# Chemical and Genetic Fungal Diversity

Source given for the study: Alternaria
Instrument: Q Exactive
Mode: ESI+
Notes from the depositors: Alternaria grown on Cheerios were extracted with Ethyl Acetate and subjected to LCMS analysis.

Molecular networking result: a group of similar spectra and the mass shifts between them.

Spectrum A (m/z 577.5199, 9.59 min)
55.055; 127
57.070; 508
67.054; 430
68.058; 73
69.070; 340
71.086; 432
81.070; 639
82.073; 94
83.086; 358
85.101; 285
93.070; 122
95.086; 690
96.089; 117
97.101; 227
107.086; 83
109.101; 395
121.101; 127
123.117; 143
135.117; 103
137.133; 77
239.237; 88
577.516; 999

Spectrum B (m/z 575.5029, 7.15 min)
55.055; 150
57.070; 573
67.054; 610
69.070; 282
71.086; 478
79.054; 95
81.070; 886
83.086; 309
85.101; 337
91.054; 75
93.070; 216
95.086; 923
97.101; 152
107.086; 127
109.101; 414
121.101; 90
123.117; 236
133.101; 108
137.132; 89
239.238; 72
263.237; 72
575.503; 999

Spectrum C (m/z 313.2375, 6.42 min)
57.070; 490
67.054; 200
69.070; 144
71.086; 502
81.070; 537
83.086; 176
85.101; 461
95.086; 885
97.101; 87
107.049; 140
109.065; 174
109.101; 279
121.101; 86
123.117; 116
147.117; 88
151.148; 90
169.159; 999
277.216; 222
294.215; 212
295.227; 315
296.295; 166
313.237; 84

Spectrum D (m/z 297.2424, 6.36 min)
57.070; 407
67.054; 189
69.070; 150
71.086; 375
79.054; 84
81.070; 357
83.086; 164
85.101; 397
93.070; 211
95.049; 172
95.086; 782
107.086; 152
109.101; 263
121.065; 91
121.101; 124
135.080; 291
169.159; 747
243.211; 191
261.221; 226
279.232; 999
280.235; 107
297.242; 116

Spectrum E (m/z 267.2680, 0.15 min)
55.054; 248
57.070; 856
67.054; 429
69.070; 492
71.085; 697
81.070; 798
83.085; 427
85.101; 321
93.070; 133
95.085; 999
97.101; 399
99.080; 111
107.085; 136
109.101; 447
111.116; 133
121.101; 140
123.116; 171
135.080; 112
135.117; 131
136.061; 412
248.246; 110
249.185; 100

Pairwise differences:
A = B +H2 (2.017)
B = C +C19H34 (262.265)
A = E +C19H34O3 (310.252)
C = D +O (15.995)

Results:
B: Ion C37H67O4+, likely [M+H-H2O]+ of C37H68O5; structure open. Class: Glycerolipids.
A: Assigned ions: 95.086 C7H11+, 81.070 C6H9+. Best ion formula, uncertain: C37H69O4+.
C: The ion is C18H33O4+.
E: Peaks explained: 95.085 C7H11+, 81.070 C6H9+, 57.070 C4H9+. Ion C18H35O+, likely [M+H]+ of C18H34O; structure open. Confidence 0.70.
D: The ion is C18H33O3+.
